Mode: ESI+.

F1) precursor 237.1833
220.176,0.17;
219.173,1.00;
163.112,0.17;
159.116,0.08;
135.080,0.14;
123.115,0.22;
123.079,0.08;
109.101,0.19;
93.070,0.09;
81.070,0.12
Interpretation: C15H25O2+; most likely C15H24O2 as [M+H]+. No structure assigned. Class: Prenol lipids. RT = 20.1 min.
Peak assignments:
- 219.173: C15H23O+ loss of H2O
- 163.112: C11H15O+ loss of C4H10O
- 159.116: C12H15+ loss of C3H10O2
- 135.080: C9H11O+
- 123.115: C9H15+
- 123.079: C8H11O+
- 109.101: C8H13+
- 93.070: C7H9+
- 81.070: C6H9+
Structure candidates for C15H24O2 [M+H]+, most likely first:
- CC1=CC2C(CC1=O)C(C)CC(O)C2C(C)C 0.24
- Carissone, CC1=C2CC(C(C)(C)O)CCC2(C)CCC1=O 0.21
- 11-hydroxyeremophil-1(10)-en-2-one, CC1CC(=O)C=C2CCC(C(C)(C)O)CC21C 0.04
- CC1CC(=O)C2=C1CC(C(C)(C)O)CCC2C 0.03
- other 0.48

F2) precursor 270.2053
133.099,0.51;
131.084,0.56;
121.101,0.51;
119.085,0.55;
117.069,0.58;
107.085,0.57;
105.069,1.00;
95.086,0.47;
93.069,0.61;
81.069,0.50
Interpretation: C15H28NO3+; most likely C15H24O3 as [M+NH4]+. No structure assigned. RT = 20.1 min.
Peak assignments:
- 119.085: C9H11+
- 117.069: C9H9+
- 107.085: C8H11+
- 105.069: C8H9+
- 95.086: C7H11+
- 93.069: C7H9+
- 81.069: C6H9+

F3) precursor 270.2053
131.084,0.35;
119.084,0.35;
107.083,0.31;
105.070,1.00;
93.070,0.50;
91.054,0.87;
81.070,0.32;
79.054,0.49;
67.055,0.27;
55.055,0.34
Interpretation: C15H28NO3+; most likely C15H24O3 as [M+NH4]+. No structure assigned. RT = 20.1 min.
Peak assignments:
- 119.084: C9H11+
- 105.070: C8H9+
- 93.070: C7H9+
- 91.054: C7H7+
- 81.070: C6H9+
- 79.054: C6H7+
- 67.055: C5H7+
- 55.055: C4H7+

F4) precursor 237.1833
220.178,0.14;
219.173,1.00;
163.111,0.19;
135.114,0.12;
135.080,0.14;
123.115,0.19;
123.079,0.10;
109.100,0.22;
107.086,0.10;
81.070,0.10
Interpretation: C15H25O2+; most likely C15H24O2 as [M+H]+. No structure assigned. RT = 20.2 min.
Peak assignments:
- 219.173: C15H23O+ loss of H2O
- 163.111: C11H15O+ loss of C4H10O
- 135.080: C9H11O+
- 123.115: C9H15+
- 123.079: C8H11O+
- 109.100: C8H13+
- 107.086: C8H11+
- 81.070: C6H9+
Structure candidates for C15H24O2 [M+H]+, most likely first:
- CC1=CC2C(CC1=O)C(C)CC(O)C2C(C)C 0.24
- Carissone, CC1=C2CC(C(C)(C)O)CCC2(C)CCC1=O 0.21
- 11-hydroxyeremophil-1(10)-en-2-one, CC1CC(=O)C=C2CCC(C(C)(C)O)CC21C 0.04
- CC1CC(=O)C2=C1CC(C(C)(C)O)CCC2C 0.03
- other 0.48

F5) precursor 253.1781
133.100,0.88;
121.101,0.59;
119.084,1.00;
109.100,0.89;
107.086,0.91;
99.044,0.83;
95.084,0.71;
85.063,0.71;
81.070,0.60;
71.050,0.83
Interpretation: Ion formula C15H25O3+; adduct and structure open. RT = 20.2 min.
Peak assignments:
- 119.084: C9H11+
- 109.100: C8H13+
- 107.086: C8H11+
- 99.044: C5H7O2+
- 95.084: C7H11+
- 85.063: C5H9O+
- 81.070: C6H9+
- 71.050: C4H7O+

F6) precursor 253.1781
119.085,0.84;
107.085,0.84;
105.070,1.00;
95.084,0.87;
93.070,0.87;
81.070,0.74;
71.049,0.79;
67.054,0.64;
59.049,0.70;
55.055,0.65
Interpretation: C15H25O3+; most likely C15H24O3 as [M+H]+. No structure assigned. RT = 20.2 min.
Peak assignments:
- 119.085: C9H11+
- 107.085: C8H11+
- 105.070: C8H9+
- 95.084: C7H11+
- 93.070: C7H9+
- 81.070: C6H9+
- 71.049: C4H7O+
- 67.054: C5H7+
- 59.049: C3H7O+
- 55.055: C4H7+

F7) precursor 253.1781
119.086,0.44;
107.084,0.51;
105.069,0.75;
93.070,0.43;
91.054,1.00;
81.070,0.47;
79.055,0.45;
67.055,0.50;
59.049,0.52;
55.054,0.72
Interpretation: C15H25O3+; most likely C15H24O3 as [M+H]+. No structure assigned. RT = 20.2 min.
Peak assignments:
- 119.086: C9H11+
- 107.084: C8H11+
- 105.069: C8H9+
- 93.070: C7H9+
- 91.054: C7H7+
- 81.070: C6H9+
- 79.055: C6H7+
- 67.055: C5H7+
- 59.049: C3H7O+
- 55.054: C4H7+

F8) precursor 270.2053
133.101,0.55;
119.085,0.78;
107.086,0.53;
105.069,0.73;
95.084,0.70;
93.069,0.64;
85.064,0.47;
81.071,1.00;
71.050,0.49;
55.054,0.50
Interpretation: C15H28NO3+; most likely C15H24O3 as [M+NH4]+. No structure assigned. RT = 20.2 min.
Peak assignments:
- 119.085: C9H11+
- 107.086: C8H11+
- 105.069: C8H9+
- 95.084: C7H11+
- 93.069: C7H9+
- 85.064: C5H9O+
- 81.071: C6H9+
- 71.050: C4H7O+
- 55.054: C4H7+

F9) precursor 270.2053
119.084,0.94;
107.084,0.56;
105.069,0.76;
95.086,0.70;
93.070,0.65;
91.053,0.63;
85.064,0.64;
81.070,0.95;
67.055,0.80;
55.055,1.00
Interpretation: Ion formula C15H28NO3+; adduct and structure open. RT = 20.2 min.
Peak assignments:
- 119.084: C9H11+
- 107.084: C8H11+
- 105.069: C8H9+
- 95.086: C7H11+
- 93.070: C7H9+
- 91.053: C7H7+
- 85.064: C5H9O+
- 81.070: C6H9+
- 67.055: C5H7+
- 55.055: C4H7+

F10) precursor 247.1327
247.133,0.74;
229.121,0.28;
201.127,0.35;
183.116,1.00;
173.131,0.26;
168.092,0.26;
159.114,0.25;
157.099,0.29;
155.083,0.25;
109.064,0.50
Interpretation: Ion formula C15H19O3+; adduct and structure open. RT = 20.3 min.
Peak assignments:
- 247.133: precursor
- 229.121: C15H17O2+ loss of H2O
- 201.127: C14H17O+ loss of CH2O2
- 183.116: C14H15+ loss of CH2O2 + H2O
- 173.131: C13H17+ loss of C2H2O3
- 157.099: C12H13+ loss of C3H6O3
- 155.083: C12H11+ loss of C3H8O3
- 109.064: C7H9O+

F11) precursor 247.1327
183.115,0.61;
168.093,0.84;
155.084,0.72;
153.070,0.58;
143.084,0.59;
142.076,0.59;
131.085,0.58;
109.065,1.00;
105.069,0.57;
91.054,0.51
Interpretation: Ion formula C15H19O3+; adduct and structure open. RT = 20.3 min.
Peak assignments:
- 183.115: C14H15+ loss of CH2O2 + H2O
- 155.084: C12H11+ loss of C3H8O3
- 153.070: C12H9+ loss of C3H10O3
- 143.084: C11H11+
- 109.065: C7H9O+
- 105.069: C8H9+
- 91.054: C7H7+

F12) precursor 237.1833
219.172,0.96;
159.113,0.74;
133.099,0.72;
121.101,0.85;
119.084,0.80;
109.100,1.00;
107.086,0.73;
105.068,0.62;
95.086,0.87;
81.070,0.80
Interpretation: C15H25O2+; most likely C15H24O2 as [M+H]+. No structure assigned. RT = 20.3 min.
Peak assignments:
- 219.172: C15H23O+ loss of H2O
- 119.084: C9H11+
- 109.100: C8H13+
- 107.086: C8H11+
- 105.068: C8H9+
- 95.086: C7H11+
- 81.070: C6H9+

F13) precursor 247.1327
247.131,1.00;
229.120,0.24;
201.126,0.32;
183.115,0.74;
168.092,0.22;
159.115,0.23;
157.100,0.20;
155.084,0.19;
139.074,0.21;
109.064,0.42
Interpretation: Ion formula C15H19O3+; adduct and structure open. RT = 20.4 min.
Peak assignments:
- 247.131: precursor
- 229.120: C15H17O2+ loss of H2O
- 201.126: C14H17O+ loss of CH2O2
- 183.115: C14H15+ loss of CH2O2 + H2O
- 159.115: C12H15+ loss of C3H4O3
- 157.100: C12H13+ loss of C3H6O3
- 155.084: C12H11+ loss of C3H8O3
- 139.074: C8H11O2+
- 109.064: C7H9O+

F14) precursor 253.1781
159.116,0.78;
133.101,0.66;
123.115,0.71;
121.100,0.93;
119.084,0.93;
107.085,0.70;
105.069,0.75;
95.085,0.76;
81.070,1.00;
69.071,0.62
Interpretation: C15H25O3+; most likely C15H24O3 as [M+H]+. No structure assigned. RT = 20.4 min.
Peak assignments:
- 159.116: C12H15+ loss of C3H10O3
- 123.115: C9H15+
- 119.084: C9H11+
- 107.085: C8H11+
- 105.069: C8H9+
- 95.085: C7H11+
- 81.070: C6H9+
- 69.071: C5H9+
Structure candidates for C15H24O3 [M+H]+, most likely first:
- tricinonoic acid, C=C(C=CC(CCC(C)=O)C(C)C)CCC(=O)O 0.15
- 7-methylidene-10-oxo-4-propan-2-ylundec-5-enoic acid, C=C(C=CC(CCC(=O)O)C(C)C)CCC(C)=O 0.08
- other 0.77

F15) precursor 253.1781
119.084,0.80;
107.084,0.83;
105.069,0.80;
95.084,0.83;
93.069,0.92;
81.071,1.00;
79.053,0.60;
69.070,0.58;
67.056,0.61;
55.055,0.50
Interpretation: Ion formula C15H25O3+; adduct and structure open. RT = 20.4 min.
Peak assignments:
- 119.084: C9H11+
- 107.084: C8H11+
- 105.069: C8H9+
- 95.084: C7H11+
- 93.069: C7H9+
- 81.071: C6H9+
- 79.053: C6H7+
- 69.070: C5H9+
- 55.055: C4H7+

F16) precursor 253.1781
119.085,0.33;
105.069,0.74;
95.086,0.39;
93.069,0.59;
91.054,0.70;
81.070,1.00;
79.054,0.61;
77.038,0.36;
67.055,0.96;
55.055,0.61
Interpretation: C15H25O3+; most likely C15H24O3 as [M+H]+. No structure assigned. RT = 20.4 min.
Peak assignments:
- 119.085: C9H11+
- 105.069: C8H9+
- 95.086: C7H11+
- 93.069: C7H9+
- 91.054: C7H7+
- 81.070: C6H9+
- 79.054: C6H7+
- 77.038: C6H5+
- 67.055: C5H7+
- 55.055: C4H7+

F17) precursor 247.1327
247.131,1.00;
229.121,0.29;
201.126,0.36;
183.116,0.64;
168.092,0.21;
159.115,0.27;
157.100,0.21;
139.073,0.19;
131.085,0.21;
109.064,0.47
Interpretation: Ion formula C15H19O3+; adduct and structure open. Class: Prenol lipids. RT = 20.5 min.
Peak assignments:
- 247.131: precursor
- 229.121: C15H17O2+ loss of H2O
- 201.126: C14H17O+ loss of CH2O2
- 183.116: C14H15+ loss of CH2O2 + H2O
- 159.115: C12H15+ loss of C3H4O3
- 157.100: C12H13+ loss of C3H6O3
- 139.073: C8H11O2+
- 109.064: C7H9O+

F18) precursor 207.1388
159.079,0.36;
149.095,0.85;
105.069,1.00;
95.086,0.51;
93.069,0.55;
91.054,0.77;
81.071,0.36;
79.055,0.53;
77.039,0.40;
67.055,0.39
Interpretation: Tentative composition C13H19O2+. RT = 20.5 min.
Peak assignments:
- 159.079: C11H11O+ loss of C2H8O
- 149.095: C10H13O+ loss of C3H6O
- 105.069: C8H9+
- 95.086: C7H11+
- 93.069: C7H9+
- 91.054: C7H7+
- 81.071: C6H9+
- 79.055: C6H7+
- 77.039: C6H5+
- 67.055: C5H7+

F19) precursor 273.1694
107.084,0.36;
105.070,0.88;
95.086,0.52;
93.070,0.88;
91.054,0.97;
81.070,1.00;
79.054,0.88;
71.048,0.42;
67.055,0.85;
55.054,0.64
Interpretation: Level 4: C14H24O5 | [M+H]+. RT = 20.6 min.
Peak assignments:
- 107.084: C8H11+
- 105.070: C8H9+
- 95.086: C7H11+
- 93.070: C7H9+
- 91.054: C7H7+
- 81.070: C6H9+
- 79.054: C6H7+
- 71.048: C4H7O+
- 67.055: C5H7+
- 55.054: C4H7+

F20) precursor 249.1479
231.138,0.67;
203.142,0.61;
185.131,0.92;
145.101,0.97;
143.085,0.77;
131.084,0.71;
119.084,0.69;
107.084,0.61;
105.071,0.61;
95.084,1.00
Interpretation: C15H21O3+; most likely C15H20O3 as [M+H]+. No structure assigned. RT = 20.6 min.
Peak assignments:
- 231.138: C15H19O2+ loss of H2O
- 203.142: C14H19O+ loss of CH2O2
- 185.131: C14H17+ loss of CH2O2 + H2O
- 143.085: C11H11+
- 119.084: C9H11+
- 107.084: C8H11+
- 105.071: C8H9+
- 95.084: C7H11+

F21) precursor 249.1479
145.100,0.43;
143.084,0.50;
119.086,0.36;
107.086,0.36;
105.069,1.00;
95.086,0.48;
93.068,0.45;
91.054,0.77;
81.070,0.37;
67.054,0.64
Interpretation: C15H21O3+; most likely C15H20O3 as [M+H]+. No structure assigned. RT = 20.6 min.
Peak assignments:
- 143.084: C11H11+
- 119.086: C9H11+
- 107.086: C8H11+
- 105.069: C8H9+
- 95.086: C7H11+
- 93.068: C7H9+
- 91.054: C7H7+
- 81.070: C6H9+
- 67.054: C5H7+

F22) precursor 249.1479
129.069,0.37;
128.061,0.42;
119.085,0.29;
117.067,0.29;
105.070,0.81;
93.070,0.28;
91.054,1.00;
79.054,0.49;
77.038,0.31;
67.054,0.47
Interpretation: C15H21O3+; most likely C15H20O3 as [M+H]+. No structure assigned. RT = 20.6 min.
Peak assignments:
- 119.085: C9H11+
- 105.070: C8H9+
- 93.070: C7H9+
- 91.054: C7H7+
- 79.054: C6H7+
- 77.038: C6H5+
- 67.054: C5H7+

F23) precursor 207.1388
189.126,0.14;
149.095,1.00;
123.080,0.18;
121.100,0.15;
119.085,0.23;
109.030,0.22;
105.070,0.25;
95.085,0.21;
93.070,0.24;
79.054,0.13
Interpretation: Ion formula C13H19O2+; adduct and structure open. RT = 20.6 min.
Peak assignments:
- 189.126: C13H17O+ loss of H2O
- 149.095: C10H13O+ loss of C3H6O
- 123.080: C8H11O+ loss of C5H8O
- 119.085: C9H11+ loss of C4H8O2
- 105.070: C8H9+
- 95.085: C7H11+
- 93.070: C7H9+
- 79.054: C6H7+

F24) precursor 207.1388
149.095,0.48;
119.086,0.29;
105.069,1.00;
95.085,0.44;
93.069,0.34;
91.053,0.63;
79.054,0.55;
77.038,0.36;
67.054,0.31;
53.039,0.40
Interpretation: Tentative composition C13H19O2+. RT = 20.6 min.
Peak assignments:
- 149.095: C10H13O+ loss of C3H6O
- 119.086: C9H11+ loss of C4H8O2
- 105.069: C8H9+
- 95.085: C7H11+
- 93.069: C7H9+
- 91.053: C7H7+
- 79.054: C6H7+
- 77.038: C6H5+
- 67.054: C5H7+
- 53.039: C4H5+

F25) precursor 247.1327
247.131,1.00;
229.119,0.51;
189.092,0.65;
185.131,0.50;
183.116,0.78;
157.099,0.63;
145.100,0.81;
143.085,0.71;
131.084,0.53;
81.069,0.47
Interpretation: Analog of parthenolide (C=C1C(=O)OC2C1CCC(C)=CCCC1(C)OC21); mass difference -2.0157, -H2. Likely C15H18O3, observed as [M+H]+. The scaffold is a hypothesis. RT = 20.6 min.
Peak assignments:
- 247.131: precursor
- 229.119: C15H17O2+ loss of H2O
- 189.092: C12H13O2+ loss of C3H6O
- 185.131: C14H17+ loss of CH2O3
- 183.116: C14H15+ loss of CH2O2 + H2O
- 143.085: C11H11+
- 81.069: C6H9+

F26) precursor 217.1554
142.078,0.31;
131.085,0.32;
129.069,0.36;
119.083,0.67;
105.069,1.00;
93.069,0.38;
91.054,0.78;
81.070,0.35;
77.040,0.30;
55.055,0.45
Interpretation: Ion formula C15H21O+; adduct and structure open. RT = 20.7 min.
Peak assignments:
- 119.083: C9H11+ loss of C6H10O
- 105.069: C8H9+
- 93.069: C7H9+
- 91.054: C7H7+
- 81.070: C6H9+
- 77.040: C6H5+
- 55.055: C4H7+

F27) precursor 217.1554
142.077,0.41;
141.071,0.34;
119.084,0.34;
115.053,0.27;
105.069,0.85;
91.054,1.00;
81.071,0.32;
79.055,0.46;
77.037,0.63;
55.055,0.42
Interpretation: Ion formula C15H21O+; adduct and structure open. RT = 20.7 min.
Peak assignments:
- 119.084: C9H11+ loss of C6H10O
- 115.053: C9H7+
- 105.069: C8H9+
- 91.054: C7H7+
- 81.071: C6H9+
- 79.055: C6H7+
- 77.037: C6H5+
- 55.055: C4H7+

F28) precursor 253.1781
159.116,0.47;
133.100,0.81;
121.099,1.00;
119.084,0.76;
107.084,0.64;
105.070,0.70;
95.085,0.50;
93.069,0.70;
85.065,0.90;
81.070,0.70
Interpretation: C15H25O3+; most likely C15H24O3 as [M+H]+. No structure assigned. RT = 20.7 min.
Peak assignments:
- 159.116: C12H15+ loss of C3H10O3
- 119.084: C9H11+
- 107.084: C8H11+
- 105.070: C8H9+
- 95.085: C7H11+
- 93.069: C7H9+
- 85.065: C5H9O+
- 81.070: C6H9+
Structure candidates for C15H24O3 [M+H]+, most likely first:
- tricinonoic acid, C=C(C=CC(CCC(C)=O)C(C)C)CCC(=O)O 0.15
- 7-methylidene-10-oxo-4-propan-2-ylundec-5-enoic acid, C=C(C=CC(CCC(=O)O)C(C)C)CCC(C)=O 0.08
- other 0.77

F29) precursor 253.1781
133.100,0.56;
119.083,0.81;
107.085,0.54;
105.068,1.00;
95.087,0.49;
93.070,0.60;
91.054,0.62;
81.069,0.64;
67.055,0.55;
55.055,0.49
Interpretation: C15H25O3+; most likely C15H24O3 as [M+H]+. No structure assigned. RT = 20.7 min.
Peak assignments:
- 107.085: C8H11+
- 105.068: C8H9+
- 93.070: C7H9+
- 91.054: C7H7+
- 81.069: C6H9+
- 67.055: C5H7+
- 55.055: C4H7+

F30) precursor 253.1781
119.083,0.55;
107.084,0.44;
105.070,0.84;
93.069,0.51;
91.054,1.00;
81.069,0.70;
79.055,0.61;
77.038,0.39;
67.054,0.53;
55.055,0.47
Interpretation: C15H25O3+; most likely C15H24O3 as [M+H]+. No structure assigned. RT = 20.7 min.
Peak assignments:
- 107.084: C8H11+
- 105.070: C8H9+
- 93.069: C7H9+
- 91.054: C7H7+
- 81.069: C6H9+
- 79.055: C6H7+
- 77.038: C6H5+
- 67.054: C5H7+
- 55.055: C4H7+

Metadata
Source: Sarcandra hainanensis
Mass spectrometer: 6520B Q-TOF LC/MS
Material: plant extract
Data set: UPLC-MS/MS data of Sarcandra hainanensis extract
